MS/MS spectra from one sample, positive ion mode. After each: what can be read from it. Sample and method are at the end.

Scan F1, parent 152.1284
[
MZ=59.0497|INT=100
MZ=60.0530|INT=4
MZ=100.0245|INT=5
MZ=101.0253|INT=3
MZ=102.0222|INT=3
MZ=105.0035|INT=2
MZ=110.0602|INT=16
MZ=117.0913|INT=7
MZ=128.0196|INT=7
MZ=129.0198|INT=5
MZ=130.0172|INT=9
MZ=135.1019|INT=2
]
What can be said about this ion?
Main product ions: 117.0913 C6H13O2+, 59.0497 C3H7O+. Likely formula C6H14O3 ([M+NH4]+, ion C6H18NO3+). Confidence 0.93. Elutes at 42 s.
Structure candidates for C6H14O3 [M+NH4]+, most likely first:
  poly(propylene glycol) macromolecule, CC(O)COC(C)CO: 0.11
  1,1'-oxydi-2-propanol, CC(O)COCC(C)O: 0.07
  not listed: 0.82

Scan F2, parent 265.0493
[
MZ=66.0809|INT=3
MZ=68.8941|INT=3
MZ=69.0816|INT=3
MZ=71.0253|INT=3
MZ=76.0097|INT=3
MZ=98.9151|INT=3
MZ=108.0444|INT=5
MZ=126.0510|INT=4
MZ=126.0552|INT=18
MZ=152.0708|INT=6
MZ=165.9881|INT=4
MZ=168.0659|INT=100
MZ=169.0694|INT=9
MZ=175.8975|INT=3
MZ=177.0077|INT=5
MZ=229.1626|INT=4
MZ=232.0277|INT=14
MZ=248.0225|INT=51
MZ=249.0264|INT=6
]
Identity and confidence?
Likely formula C8H9NO6S ([M+NH4]+, ion C8H13N2O6S+). Likely class: Organic sulfuric acids and derivatives. Confidence 0.94. Elutes at 36 s.

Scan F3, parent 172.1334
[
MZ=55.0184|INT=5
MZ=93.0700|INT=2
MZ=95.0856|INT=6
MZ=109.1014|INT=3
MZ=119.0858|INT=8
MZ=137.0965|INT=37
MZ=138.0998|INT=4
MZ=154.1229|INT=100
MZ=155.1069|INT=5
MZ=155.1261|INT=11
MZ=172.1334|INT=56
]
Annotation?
Level 2: gabapentin | C9H17NO2 | [M+H]+ | C(N)C1(CC(=O)O)CCCCC1 No standard was run, so an isomer is possible. Elutes at 69 s.

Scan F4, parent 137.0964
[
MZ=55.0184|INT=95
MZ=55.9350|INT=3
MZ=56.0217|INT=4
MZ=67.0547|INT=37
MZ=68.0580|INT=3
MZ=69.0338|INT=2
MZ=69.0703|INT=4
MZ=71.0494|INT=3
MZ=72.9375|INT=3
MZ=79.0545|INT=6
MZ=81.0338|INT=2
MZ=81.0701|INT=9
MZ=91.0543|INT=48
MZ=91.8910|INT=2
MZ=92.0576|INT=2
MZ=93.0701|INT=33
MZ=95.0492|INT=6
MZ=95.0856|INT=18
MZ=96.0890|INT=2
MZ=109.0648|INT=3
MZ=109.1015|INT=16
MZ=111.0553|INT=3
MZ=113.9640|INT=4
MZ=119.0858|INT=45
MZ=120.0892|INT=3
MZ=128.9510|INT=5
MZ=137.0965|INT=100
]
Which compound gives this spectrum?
Main product ions: 119.0858 C9H11+, 95.0856 C7H11+, 93.0701 C7H9+, 91.0543 C7H7+, 67.0547 C5H7+, 55.0184 C3H3O+. Ion formula C9H13O+; adduct and structure open. Possibly formed in the source. Confidence 0.99. Elutes at 71 s.

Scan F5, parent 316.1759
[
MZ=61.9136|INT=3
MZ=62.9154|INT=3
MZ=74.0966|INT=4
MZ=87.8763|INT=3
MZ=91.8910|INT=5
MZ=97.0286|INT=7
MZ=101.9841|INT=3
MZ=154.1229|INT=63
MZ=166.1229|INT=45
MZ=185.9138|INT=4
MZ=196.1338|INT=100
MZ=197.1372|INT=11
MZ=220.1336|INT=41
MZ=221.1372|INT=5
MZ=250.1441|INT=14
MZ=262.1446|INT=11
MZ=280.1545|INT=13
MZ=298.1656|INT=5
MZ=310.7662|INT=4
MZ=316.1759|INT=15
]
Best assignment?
Fragment formulas: 280.1545 C15H22NO4+, 250.1441 C14H20NO3+, 220.1336 C13H18NO2+, 196.1338 C11H18NO2+, 166.1229 C10H16NO+, 154.1229 C9H16NO+. Likely formula C15H25NO6 ([M+H]+, ion C15H26NO6+). Confidence 0.85. Elutes at 154 s.

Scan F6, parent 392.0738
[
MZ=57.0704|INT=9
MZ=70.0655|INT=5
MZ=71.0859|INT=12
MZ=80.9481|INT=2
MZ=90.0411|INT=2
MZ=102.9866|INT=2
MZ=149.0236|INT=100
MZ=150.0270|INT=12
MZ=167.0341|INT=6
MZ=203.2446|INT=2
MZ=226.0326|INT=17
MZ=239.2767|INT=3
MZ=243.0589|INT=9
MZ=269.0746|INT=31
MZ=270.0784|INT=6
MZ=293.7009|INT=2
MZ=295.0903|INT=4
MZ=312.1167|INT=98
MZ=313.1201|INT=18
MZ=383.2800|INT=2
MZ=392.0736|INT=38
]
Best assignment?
Fragment formulas: 312.1167 C17H18N3OS+, 269.0746 C15H13N2OS+, 149.0236 C8H5O3+. Likely formula C17H17N3O4S2 ([M+H]+, ion C17H18N3O4S2+). Confidence 0.93. Elutes at 129 s.
Structure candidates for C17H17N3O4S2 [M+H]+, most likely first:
  O=S(=O)(O)Oc1ccc2c(c1)Sc1ccccc1C(N1CCNCC1)=N2 (in silico): 0.18
  not listed: 0.82

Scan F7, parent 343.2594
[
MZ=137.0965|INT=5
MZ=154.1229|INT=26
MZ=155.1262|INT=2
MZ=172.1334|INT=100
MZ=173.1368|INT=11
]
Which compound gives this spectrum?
Fragment formulas: 172.1334 C9H18NO2+, 154.1229 C9H16NO+, 137.0965 C9H13O+. Ion formula C18H35N2O4+; adduct and structure open. Likely class: Carboxylic acids and derivatives. Confidence 1.00. Elutes at 70 s.

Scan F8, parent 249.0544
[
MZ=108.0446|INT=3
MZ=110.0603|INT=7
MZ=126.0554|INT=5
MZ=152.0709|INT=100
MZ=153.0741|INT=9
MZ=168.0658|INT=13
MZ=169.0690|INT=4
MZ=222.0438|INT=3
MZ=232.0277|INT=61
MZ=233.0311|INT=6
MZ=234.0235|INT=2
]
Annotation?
Assigned ions: 232.0277 C8H10NO5S+, 168.0658 C8H10NO3+, 152.0709 C8H10NO2+. Best structure, with high confidence: Paracetamol sulfate, CC(=O)Nc1ccc(OS(=O)(=O)O)cc1 (C8H9NO5S, [M+NH4]+). Likely class: Organic sulfuric acids and derivatives. Confidence 0.94. Elutes at 35 s.
Structure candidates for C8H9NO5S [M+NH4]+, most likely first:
  Paracetamol sulfate, CC(=O)Nc1ccc(OS(=O)(=O)O)cc1: 0.94
  not listed: 0.06

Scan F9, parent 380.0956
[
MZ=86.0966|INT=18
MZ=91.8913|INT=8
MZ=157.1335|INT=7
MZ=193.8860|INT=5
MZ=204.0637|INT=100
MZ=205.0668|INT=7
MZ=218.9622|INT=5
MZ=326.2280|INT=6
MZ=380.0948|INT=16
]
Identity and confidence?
Main product ions: 204.0637 C9H11NNaO3+, 86.0966 C5H12N+. Likely formula C15H19NO9 ([M+Na]+, ion C15H19NNaO9+). Confidence 0.95. Elutes at 36 s.

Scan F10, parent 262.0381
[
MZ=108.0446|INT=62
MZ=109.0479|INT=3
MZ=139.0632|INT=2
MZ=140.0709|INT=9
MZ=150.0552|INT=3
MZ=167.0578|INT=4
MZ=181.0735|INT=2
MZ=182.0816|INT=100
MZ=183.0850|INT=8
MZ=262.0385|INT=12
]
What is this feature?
Fragments: 182.0816 C9H12NO3+, 140.0709 C7H10NO2+, 108.0446 C6H6NO+. Likely formula C9H11NO6S ([M+H]+, ion C9H12NO6S+). Confidence 0.99. Elutes at 52 s.
Structure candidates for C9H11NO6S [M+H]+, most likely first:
  (4-acetamido-2-methoxyphenyl) hydrogen sulfate, COc1cc(NC(C)=O)ccc1OS(=O)(=O)O: 0.44
  COc1ccc(NC(C)=O)cc1OS(=O)(=O)O (in silico): 0.08
  not listed: 0.48

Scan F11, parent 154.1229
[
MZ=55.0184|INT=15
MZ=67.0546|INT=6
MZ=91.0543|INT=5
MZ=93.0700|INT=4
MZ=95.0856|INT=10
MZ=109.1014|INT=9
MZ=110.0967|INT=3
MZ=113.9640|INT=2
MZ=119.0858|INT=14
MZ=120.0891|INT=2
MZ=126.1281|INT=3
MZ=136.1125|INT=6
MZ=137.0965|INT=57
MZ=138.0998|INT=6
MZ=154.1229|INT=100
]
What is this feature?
Main product ions: 137.0965 C9H13O+, 119.0858 C9H11+, 95.0856 C7H11+, 55.0184 C3H3O+. Ion formula C9H16NO+; adduct and structure open. Confidence 1.00. Possibly an in-source product of F7. Elutes at 69 s.

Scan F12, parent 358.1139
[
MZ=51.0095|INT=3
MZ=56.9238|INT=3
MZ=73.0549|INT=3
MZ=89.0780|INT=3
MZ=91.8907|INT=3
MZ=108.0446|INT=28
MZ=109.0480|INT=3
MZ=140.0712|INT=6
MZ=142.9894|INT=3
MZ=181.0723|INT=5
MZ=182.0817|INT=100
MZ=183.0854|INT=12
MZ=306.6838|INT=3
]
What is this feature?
Likely formula C15H19NO9 ([M+H]+, ion C15H20NO9+). This ion alone may not settle the call. Confidence 0.91. Elutes at 37 s.

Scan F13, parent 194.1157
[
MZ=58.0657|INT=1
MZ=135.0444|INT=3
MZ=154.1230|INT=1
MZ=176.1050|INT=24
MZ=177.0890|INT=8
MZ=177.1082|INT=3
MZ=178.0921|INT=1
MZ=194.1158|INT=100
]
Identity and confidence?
Peaks explained: 177.0890 C9H14NaO2+, 176.1050 C9H15NNaO+. Best structure, with high confidence: gabapentin, NCC1(CC(=O)O)CCCCC1 (C9H17NO2, [M+Na]+). Likely class: Carboxylic acids and derivatives. Confidence 0.96. Elutes at 72 s.
Structure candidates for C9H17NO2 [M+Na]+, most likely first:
  gabapentin, NCC1(CC(=O)O)CCCCC1: 0.96
  not listed: 0.04

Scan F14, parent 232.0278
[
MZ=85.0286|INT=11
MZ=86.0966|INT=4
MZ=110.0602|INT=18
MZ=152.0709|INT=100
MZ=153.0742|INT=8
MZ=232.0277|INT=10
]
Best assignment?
Fragment formulas: 152.0709 C8H10NO2+, 110.0602 C6H8NO+, 85.0286 C4H5O2+. Best structure, with high confidence: Paracetamol sulfate, CC(=O)Nc1ccc(OS(=O)(=O)O)cc1 (C8H9NO5S, [M+H]+). Likely class: Organic sulfuric acids and derivatives. Confidence 0.91. Elutes at 42 s.
Structure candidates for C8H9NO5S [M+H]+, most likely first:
  Paracetamol sulfate, CC(=O)Nc1ccc(OS(=O)(=O)O)cc1: 0.91
  not listed: 0.09

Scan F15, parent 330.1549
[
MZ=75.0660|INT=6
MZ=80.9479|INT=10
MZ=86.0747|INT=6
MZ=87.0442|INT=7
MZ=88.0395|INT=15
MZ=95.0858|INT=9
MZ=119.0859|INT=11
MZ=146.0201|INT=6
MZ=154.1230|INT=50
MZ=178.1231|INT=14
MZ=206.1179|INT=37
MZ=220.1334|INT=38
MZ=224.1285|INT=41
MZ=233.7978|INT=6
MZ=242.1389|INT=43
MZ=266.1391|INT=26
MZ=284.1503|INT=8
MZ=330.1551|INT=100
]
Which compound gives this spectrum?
Fragments: 242.1389 C12H20NO4+, 224.1285 C12H18NO3+, 220.1334 C13H18NO2+, 154.1230 C9H16NO+. Ion formula probably C15H24NO7+. Confidence 0.74. Elutes at 127 s.

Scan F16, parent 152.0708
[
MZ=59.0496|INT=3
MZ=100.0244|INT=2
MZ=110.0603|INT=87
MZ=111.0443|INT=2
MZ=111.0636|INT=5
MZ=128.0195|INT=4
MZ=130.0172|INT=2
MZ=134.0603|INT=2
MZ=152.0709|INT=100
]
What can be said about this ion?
Ion formula C8H10NO2+; adduct and structure open. Likely class: Phenols. Confidence 1.00. Elutes at 28 s.

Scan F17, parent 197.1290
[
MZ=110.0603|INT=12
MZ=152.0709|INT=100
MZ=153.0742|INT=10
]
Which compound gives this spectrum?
Fragments: 152.0709 C8H10NO2+, 110.0603 C6H8NO+. Ion formula C10H17N2O2+; adduct and structure open. Confidence 0.92. Elutes at 47 s.
Structure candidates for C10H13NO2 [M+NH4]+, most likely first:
  phenacetin, CCOc1ccc(NC(C)=O)cc1: 0.50
  3,4-Methylenedioxyamphetamine (MDA), CC(N)Cc1ccc2c(c1)OCO2: 0.04
  not listed: 0.46

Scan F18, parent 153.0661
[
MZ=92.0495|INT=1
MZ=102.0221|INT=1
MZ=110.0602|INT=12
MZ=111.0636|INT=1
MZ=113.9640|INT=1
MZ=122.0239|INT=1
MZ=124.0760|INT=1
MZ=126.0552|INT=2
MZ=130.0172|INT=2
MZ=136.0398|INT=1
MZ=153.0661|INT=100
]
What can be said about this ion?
Main product ions: 136.0398 C7H6NO2+, 126.0552 C6H8NO2+, 122.0239 C6H4NO2+, 110.0602 C6H8NO+, 92.0495 C6H6N+. Ion formula C7H9N2O2+; adduct and structure open. Likely class: Pyridines and derivatives. Confidence 1.00. Elutes at 25 s.

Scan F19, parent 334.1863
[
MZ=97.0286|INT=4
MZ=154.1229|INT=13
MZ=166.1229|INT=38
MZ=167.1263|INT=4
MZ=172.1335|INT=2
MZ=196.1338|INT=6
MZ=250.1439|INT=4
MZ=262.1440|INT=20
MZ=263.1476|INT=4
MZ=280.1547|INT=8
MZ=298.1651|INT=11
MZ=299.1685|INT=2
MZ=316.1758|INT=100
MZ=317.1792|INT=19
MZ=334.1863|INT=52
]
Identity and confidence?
Peaks explained: 316.1758 C15H26NO6+, 166.1229 C10H16NO+. Likely formula C15H27NO7 ([M+H]+, ion C15H28NO7+). Confidence 0.92. Elutes at 70 s.

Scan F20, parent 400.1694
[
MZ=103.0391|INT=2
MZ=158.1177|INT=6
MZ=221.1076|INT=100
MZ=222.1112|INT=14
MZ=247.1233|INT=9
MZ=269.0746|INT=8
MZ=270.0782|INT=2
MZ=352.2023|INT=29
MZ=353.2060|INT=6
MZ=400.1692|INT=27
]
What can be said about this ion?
Assigned ions: 352.2023 C21H26N3O2+, 221.1076 C15H13N2+. Putatively Quetiapine Sulfoxide (C21H25N3O3S, [M+H]+): [O-][S+]1c2ccccc2N=C(N2CCN(CCOCCO)CC2)c2ccccc21 Regioisomers cannot be ruled out by MS2. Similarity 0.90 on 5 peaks. Elutes at 175 s.

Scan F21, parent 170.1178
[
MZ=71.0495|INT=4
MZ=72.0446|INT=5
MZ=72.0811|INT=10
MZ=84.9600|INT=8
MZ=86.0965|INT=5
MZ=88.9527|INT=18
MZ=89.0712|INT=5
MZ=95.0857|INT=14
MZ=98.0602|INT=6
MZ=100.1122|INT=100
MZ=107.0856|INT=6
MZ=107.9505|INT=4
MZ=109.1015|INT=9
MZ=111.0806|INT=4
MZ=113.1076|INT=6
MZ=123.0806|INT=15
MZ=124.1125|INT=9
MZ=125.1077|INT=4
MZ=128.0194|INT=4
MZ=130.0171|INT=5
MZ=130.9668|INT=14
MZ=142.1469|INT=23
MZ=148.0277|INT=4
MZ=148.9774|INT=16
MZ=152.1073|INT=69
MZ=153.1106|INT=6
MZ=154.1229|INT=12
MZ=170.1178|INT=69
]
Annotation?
Main product ions: 152.1073 C9H14NO+, 124.1125 C8H14N+, 123.0806 C8H11O+, 100.1122 C6H14N+, 95.0857 C7H11+, 72.0811 C4H10N+. Ion formula probably C9H16NO2+. Confidence 0.88. Elutes at 119 s.

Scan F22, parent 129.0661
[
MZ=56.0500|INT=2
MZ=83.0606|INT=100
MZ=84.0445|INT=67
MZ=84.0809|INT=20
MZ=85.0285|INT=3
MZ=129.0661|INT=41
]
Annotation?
Peaks explained: 84.0445 C4H6NO+, 83.0606 C4H7N2+. Ion formula C5H9N2O2+; adduct and structure open. Likely class: Carboxylic acids and derivatives. Confidence 1.00. Elutes at 16 s.
Structure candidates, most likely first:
  Glutamine, NC(=O)CCC(N)C(=O)O as [M+H-H2O]+: 0.30
  2-Amino-4-cyanobutanoic acid, N#CCCC(N)C(=O)O as [M+H]+: 0.17
  5-amino-3,4-dihydro-2H-pyrrole-2-carboxylic acid, NC1=NC(C(=O)O)CC1 as [M+H]+: 0.06
  not listed: 0.47

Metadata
Organism or sample type: Homo sapiens
MS platform: Q Exactive
Material: serum
Data set: U19 T1000 Serum Untargeted Metabolomics
Tags: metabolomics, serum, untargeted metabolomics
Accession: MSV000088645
